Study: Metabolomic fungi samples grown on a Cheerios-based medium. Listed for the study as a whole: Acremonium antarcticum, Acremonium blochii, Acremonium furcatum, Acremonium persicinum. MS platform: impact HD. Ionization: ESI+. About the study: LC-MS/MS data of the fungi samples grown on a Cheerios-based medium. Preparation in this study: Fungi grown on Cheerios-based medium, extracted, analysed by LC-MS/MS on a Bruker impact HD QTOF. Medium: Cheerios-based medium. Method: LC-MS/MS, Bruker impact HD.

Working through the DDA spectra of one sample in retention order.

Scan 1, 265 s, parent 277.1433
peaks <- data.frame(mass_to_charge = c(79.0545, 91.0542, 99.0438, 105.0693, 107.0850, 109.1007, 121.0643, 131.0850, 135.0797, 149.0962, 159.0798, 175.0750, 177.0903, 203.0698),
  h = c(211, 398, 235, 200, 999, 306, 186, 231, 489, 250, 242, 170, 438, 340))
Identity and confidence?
The ion is C16H21O4+.
Peak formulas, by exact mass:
- 79.0545: C6H7+ (C10H14O4 lost)
- 91.0542: C7H7+ (C9H14O4 lost)
- 99.0438: C5H7O2+ (C11H14O2 lost)
- 105.0693: C8H9+ (C8H12O4 lost)
- 107.0850: C8H11+ (C8H10O4 lost)
- 109.1007: C8H13+ (C8H8O4 lost)
- 121.0643: C8H9O+ (C8H12O3 lost)
- 131.0850: C10H11+ (C6H10O4 lost)
- 135.0797: C9H11O+ (C7H10O3 lost)
- 149.0962: C10H13O+ (C6H8O3 lost)
- 159.0798: C11H11O+ (C5H10O3 lost)
- 175.0750: C11H11O2+ (C5H10O2 lost)
- 177.0903: C11H13O2+ (C5H8O2 lost)
- 203.0698: C12H11O3+ (C4H10O lost)

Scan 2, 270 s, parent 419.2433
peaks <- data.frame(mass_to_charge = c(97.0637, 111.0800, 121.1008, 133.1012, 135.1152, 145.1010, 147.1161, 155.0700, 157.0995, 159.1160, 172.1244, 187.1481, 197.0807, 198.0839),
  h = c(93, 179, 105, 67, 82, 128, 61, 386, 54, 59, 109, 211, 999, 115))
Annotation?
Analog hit: Verrucosidinol | COc1c(C)c(C(C)(O)C(O)C(C)=CC(C)=CC2(C)OC(C)C3(C)OC23)oc(=O)c1C | [M+H]+ | delta -15.9949 | -O. Ion C24H35O6+, neutral C24H34O6. Most simply one oxygen fewer (a deoxy form), position undetermined. The scaffold is a hypothesis.
Peak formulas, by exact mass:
- 97.0637: C6H9O+
- 111.0800: C7H11O+
- 121.1008: C9H13+
- 133.1012: C10H13+
- 145.1010: C11H13+
- 147.1161: C11H15+
- 155.0700: C8H11O3+
- 159.1160: C12H15+
- 187.1481: C14H19+

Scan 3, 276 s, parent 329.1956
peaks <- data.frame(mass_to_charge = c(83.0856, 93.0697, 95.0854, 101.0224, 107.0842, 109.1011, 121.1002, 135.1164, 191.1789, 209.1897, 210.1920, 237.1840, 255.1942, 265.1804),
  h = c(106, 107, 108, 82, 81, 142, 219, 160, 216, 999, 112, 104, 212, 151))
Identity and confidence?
Level 3: C17H28O6 | [M+H]+ | 2-[(1S)-1-carboxyundecyl]-5-oxotetrahydrofuran-2-carboxylic acid or isomer | CCCCCCCCCCC(C(=O)O)C1(C(=O)O)CCC(=O)O1 Chain, branch and double-bond positions are not determined. Belongs to Carboxylic acids and derivatives.
Peak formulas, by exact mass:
- 83.0856: C6H11+
- 93.0697: C7H9+
- 95.0854: C7H11+
- 101.0224: C4H5O3+
- 107.0842: C8H11+
- 109.1011: C8H13+
- 121.1002: C9H13+
- 135.1164: C10H15+ (C7H14O6 lost)
- 191.1789: C14H23+ (C3H6O6 lost)
- 209.1897: C14H25O+ (C3H4O5 lost)
- 237.1840: C15H25O2+ (C2H4O4 lost)
- 255.1942: C15H27O3+ (C2H2O3 lost)

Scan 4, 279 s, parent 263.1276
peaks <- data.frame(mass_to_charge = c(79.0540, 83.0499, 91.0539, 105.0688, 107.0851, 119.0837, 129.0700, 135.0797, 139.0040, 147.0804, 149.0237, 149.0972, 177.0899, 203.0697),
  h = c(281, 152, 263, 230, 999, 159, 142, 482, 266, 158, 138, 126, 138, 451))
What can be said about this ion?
The ion is C15H19O4+.
Peak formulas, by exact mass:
- 79.0540: C6H7+ (C9H12O4 lost)
- 91.0539: C7H7+ (C8H12O4 lost)
- 105.0688: C8H9+ (C7H10O4 lost)
- 107.0851: C8H11+ (C7H8O4 lost)
- 129.0700: C10H9+ (C5H10O4 lost)
- 135.0797: C9H11O+ (C6H8O3 lost)
- 147.0804: C10H11O+ (C5H8O3 lost)
- 149.0237: C8H5O3+ (C7H14O lost)
- 177.0899: C11H13O2+ (C4H6O2 lost)
- 203.0697: C12H11O3+ (C3H8O lost)

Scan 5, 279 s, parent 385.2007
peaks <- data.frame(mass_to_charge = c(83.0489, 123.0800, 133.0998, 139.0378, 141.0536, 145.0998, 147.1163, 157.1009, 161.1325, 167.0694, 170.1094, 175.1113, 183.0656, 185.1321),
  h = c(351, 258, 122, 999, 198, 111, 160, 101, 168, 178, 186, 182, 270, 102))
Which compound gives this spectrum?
The ion is C23H29O5+.
Peak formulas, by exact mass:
- 83.0489: C5H7O+
- 133.0998: C10H13+
- 139.0378: C7H7O3+
- 141.0536: C7H9O3+
- 145.0998: C11H13+
- 147.1163: C11H15+
- 157.1009: C12H13+
- 161.1325: C12H17+
- 167.0694: C9H11O3+
- 175.1113: C12H15O+
- 185.1321: C14H17+
Candidates, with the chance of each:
- COc1cc(=O)oc(C2(C)OC2C(C)=CC(C)=CC2(C)OC(C)C3(C)OC23)c1C as [M+H-H2O]+, p=0.15
- COc1cc(=O)oc(C(C)=CC(C)(O)C(O)C(C)=CC2(C)OC(C)C3(C)OC23)c1C as [M+H-2H2O]+, p=0.11
- Norpenicyrone, COc1cc(=O)oc(C(C)(O)C=C(C)C(O)C(C)=CC2(C)OC(C)C3(C)OC23)c1C as [M+H-2H2O]+, p=0.10
- COc1cc(=O)oc(C(C)(O)C(O)C(C)=CC(C)=CC2(C)OC(C)C3(C)OC23)c1C as [M+H-2H2O]+, p=0.04
- something else, p=0.60

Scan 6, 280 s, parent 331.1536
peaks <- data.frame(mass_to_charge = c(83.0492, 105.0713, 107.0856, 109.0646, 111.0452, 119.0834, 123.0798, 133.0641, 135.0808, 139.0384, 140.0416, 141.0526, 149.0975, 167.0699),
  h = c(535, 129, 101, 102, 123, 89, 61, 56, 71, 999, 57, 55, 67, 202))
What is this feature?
The ion is C19H23O5+.
Peak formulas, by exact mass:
- 83.0492: C5H7O+
- 107.0856: C8H11+
- 109.0646: C7H9O+
- 133.0641: C9H9O+ (C10H14O4 lost)
- 135.0808: C9H11O+ (C10H12O4 lost)
- 139.0384: C7H7O3+ (C12H16O2 lost)
- 167.0699: C9H11O3+ (C10H12O2 lost)

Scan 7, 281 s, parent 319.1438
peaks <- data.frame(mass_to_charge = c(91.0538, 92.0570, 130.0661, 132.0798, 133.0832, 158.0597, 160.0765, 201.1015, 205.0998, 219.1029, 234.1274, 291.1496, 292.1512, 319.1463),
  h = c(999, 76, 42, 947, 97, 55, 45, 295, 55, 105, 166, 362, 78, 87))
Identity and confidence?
C20H19N2O2+; most likely C20H18N2O2 as [M+H]+. No structure assigned. Class: Diazines.
Peak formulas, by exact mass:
- 91.0538: C7H7+
- 132.0798: C9H10N+ (C11H9NO2 lost)
- 158.0597: C10H8NO+ (C10H11NO lost)
- 201.1015: C12H13N2O+ (C8H6O lost)
- 205.0998: C16H13+ (C4H6N2O2 lost)
- 219.1029: C16H13N+•
- 234.1274: C17H16N+ (C3H3NO2 lost)
- 319.1463: C20H19N2O2+ (precursor)
Candidates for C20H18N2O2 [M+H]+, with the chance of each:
- 3,6-dibenzylidene-1,4-dimethylpiperazine-2,5-dione, Cn1c(=O)c(=Cc2ccccc2)n(C)c(=O)c1=Cc1ccccc1, p=0.48
- something else, p=0.52

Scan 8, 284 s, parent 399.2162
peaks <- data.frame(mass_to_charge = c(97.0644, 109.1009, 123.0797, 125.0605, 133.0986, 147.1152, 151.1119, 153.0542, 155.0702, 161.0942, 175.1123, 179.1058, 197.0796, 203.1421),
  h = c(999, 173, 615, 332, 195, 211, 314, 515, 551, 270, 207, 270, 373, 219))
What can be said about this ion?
The ion is C24H31O5+.
Peak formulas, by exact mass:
- 97.0644: C6H9O+
- 109.1009: C8H13+
- 151.1119: C10H15O+
- 153.0542: C8H9O3+
- 155.0702: C8H11O3+
- 179.1058: C11H15O2+
- 203.1421: C14H19O+ (C10H12O4 lost)

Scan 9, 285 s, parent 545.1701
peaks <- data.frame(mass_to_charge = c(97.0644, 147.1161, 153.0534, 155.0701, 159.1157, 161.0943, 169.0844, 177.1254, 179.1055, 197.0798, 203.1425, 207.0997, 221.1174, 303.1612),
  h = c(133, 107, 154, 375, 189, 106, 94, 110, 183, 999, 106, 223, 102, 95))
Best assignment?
Best formula C23H22F2N8O6 as [M+H]+; not identified further.
Peak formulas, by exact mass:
- 97.0644: C6H9O+
- 147.1161: C11H15+
- 159.1157: C12H15+
- 179.1055: C11H15O2+

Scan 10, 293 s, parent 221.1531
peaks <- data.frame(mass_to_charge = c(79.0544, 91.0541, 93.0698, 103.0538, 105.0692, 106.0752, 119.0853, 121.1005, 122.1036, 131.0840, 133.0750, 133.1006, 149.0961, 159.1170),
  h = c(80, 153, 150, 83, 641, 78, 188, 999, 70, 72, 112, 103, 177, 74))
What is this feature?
The ion is C14H21O2+.
Peak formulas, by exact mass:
- 79.0544: C6H7+ (C8H14O2 lost)
- 91.0541: C7H7+ (C7H14O2 lost)
- 93.0698: C7H9+ (C7H12O2 lost)
- 103.0538: C8H7+ (C6H14O2 lost)
- 105.0692: C8H9+ (C6H12O2 lost)
- 119.0853: C9H11+ (C5H10O2 lost)
- 121.1005: C9H13+ (C5H8O2 lost)
- 131.0840: C10H11+ (C4H10O2 lost)
- 133.1006: C10H13+ (C4H8O2 lost)
- 149.0961: C10H13O+ (C4H8O lost)
- 159.1170: C12H15+ (C2H6O2 lost)

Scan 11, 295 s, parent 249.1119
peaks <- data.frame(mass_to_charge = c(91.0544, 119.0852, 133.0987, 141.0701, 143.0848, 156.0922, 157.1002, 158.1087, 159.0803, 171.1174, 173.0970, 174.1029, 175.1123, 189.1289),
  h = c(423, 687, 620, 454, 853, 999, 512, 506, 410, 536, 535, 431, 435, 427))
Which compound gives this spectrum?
C14H17O4+; most likely C14H16O4 as [M+H]+. No structure assigned.
Peak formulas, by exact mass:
- 91.0544: C7H7+ (C7H10O4 lost)
- 119.0852: C9H11+ (C5H6O4 lost)
- 141.0701: C11H9+ (C3H8O4 lost)
- 143.0848: C11H11+ (C3H6O4 lost)
- 156.0922: C12H12+•
- 157.1002: C12H13+ (C2H4O4 lost)
- 158.1087: C12H14+•
- 159.0803: C11H11O+ (C3H6O3 lost)
- 174.1029: C12H14O+•

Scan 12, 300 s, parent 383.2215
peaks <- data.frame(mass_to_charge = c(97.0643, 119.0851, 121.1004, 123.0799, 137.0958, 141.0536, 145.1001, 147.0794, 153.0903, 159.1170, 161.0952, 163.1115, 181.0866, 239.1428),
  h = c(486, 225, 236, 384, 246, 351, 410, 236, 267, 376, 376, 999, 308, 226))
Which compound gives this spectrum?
The ion is C24H31O4+.
Peak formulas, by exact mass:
- 97.0643: C6H9O+
- 119.0851: C9H11+
- 121.1004: C9H13+
- 137.0958: C9H13O+
- 141.0536: C7H9O3+
- 145.1001: C11H13+
- 147.0794: C10H11O+
- 153.0903: C9H13O2+
- 159.1170: C12H15+
- 161.0952: C11H13O+
- 163.1115: C11H15O+
- 239.1428: C17H19O+ (C7H12O3 lost)
Candidates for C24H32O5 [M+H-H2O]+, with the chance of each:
- Deoxyverrucosidin, COc1c(C)c(C(C)=CC(C)=CC(C)=CC2(C)OC(C)C3(C)OC23)oc(=O)c1C, p=0.30
- something else, p=0.70

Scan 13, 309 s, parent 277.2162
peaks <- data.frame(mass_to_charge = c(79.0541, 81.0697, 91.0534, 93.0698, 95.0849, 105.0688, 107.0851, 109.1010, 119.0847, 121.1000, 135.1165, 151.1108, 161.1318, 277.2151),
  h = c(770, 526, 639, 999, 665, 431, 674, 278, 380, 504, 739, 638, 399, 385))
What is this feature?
The ion is C18H29O2+.
Peak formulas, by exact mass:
- 79.0541: C6H7+ (C12H22O2 lost)
- 81.0697: C6H9+ (C12H20O2 lost)
- 91.0534: C7H7+ (C11H22O2 lost)
- 93.0698: C7H9+ (C11H20O2 lost)
- 95.0849: C7H11+ (C11H18O2 lost)
- 105.0688: C8H9+ (C10H20O2 lost)
- 107.0851: C8H11+ (C10H18O2 lost)
- 109.1010: C8H13+ (C10H16O2 lost)
- 119.0847: C9H11+ (C9H18O2 lost)
- 121.1000: C9H13+ (C9H16O2 lost)
- 135.1165: C10H15+ (C8H14O2 lost)
- 151.1108: C10H15O+ (C8H14O lost)
- 161.1318: C12H17+ (C6H12O2 lost)
- 277.2151: C18H29O2+ (precursor)

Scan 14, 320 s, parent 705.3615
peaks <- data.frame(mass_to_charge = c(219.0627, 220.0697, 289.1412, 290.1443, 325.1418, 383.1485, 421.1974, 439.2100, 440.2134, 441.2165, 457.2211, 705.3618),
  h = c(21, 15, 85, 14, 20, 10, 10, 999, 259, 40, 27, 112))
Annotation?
Not annotated.

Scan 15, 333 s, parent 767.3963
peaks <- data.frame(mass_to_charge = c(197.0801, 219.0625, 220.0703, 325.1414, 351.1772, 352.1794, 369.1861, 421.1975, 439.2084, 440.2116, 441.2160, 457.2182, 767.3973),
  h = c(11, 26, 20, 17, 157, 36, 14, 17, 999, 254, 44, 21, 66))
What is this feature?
No confident match or formula.

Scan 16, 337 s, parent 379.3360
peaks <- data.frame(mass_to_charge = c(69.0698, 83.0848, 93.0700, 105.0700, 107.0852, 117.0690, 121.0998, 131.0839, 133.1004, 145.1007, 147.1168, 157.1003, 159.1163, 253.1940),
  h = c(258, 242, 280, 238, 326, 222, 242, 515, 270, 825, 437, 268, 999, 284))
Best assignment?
The ion is C28H43+. Class: Steroids and steroid derivatives.
Peak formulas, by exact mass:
- 69.0698: C5H9+
- 83.0848: C6H11+
- 93.0700: C7H9+
- 105.0700: C8H9+
- 107.0852: C8H11+
- 117.0690: C9H9+
- 121.0998: C9H13+
- 133.1004: C10H13+
- 145.1007: C11H13+
- 147.1168: C11H15+
- 157.1003: C12H13+
- 159.1163: C12H15+
- 253.1940: C19H25+ (C9H18 lost)

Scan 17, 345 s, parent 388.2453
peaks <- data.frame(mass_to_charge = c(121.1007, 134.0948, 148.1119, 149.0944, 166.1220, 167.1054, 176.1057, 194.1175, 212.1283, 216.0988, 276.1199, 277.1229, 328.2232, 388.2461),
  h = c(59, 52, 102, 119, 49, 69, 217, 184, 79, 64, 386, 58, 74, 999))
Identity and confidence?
The ion is C21H35NNaO4+. This ion alone may not settle the call.
Peak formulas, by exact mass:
- 121.1007: C9H13+
- 148.1119: C10H14N+
- 166.1220: C10H16NO+
- 167.1054: C10H15O2+
- 176.1057: C11H14NO+
- 194.1175: C11H16NO2+ (C10H19NaO2 lost)
- 212.1283: C11H18NO3+ (C10H17NaO lost)
- 216.0988: C11H15NNaO2+ (C10H20O2 lost)
- 276.1199: C13H19NNaO4+ (C8H16 lost)
- 328.2232: C19H31NNaO2+ (C2H4O2 lost)
- 388.2461: C21H35NNaO4+ (precursor)

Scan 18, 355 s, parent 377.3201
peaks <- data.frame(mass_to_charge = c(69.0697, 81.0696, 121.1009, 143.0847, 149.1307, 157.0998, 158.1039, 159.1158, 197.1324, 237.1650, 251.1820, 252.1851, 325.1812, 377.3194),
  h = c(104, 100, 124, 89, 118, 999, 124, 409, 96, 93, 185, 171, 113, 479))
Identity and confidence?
The ion is C28H41+.
Peak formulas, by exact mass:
- 69.0697: C5H9+
- 81.0696: C6H9+
- 121.1009: C9H13+
- 143.0847: C11H11+
- 157.0998: C12H13+
- 159.1158: C12H15+
- 197.1324: C15H17+ (C13H24 lost)
- 377.3194: C28H41+ (precursor)

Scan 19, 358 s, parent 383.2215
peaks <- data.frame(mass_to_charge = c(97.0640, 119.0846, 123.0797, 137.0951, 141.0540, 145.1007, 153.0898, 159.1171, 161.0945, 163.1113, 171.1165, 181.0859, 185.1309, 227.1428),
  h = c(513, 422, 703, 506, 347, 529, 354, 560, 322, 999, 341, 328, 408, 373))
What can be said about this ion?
The ion is C24H31O4+.
Peak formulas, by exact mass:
- 97.0640: C6H9O+
- 119.0846: C9H11+
- 137.0951: C9H13O+
- 141.0540: C7H9O3+
- 145.1007: C11H13+
- 153.0898: C9H13O2+
- 159.1171: C12H15+
- 163.1113: C11H15O+
- 171.1165: C13H15+
- 181.0859: C10H13O3+
- 185.1309: C14H17+ (C10H14O4 lost)
- 227.1428: C16H19O+ (C8H12O3 lost)
Candidates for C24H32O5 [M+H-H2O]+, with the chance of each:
- Deoxyverrucosidin, COc1c(C)c(C(C)=CC(C)=CC(C)=CC2(C)OC(C)C3(C)OC23)oc(=O)c1C, p=0.30
- something else, p=0.70

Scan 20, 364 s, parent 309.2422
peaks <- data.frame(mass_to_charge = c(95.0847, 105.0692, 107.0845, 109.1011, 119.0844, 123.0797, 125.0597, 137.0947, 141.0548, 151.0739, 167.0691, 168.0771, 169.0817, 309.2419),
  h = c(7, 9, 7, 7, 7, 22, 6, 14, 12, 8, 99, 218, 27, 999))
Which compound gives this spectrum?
C19H33O3+; most likely C19H32O3 as [M+H]+. No structure assigned.
Peak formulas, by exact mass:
- 105.0692: C8H9+
- 137.0947: C9H13O+ (C10H20O2 lost)
- 141.0548: C7H9O3+ (C12H24 lost)
- 167.0691: C9H11O3+ (C10H22 lost)
- 168.0771: C9H12O3+•
- 309.2419: C19H33O3+ (precursor)
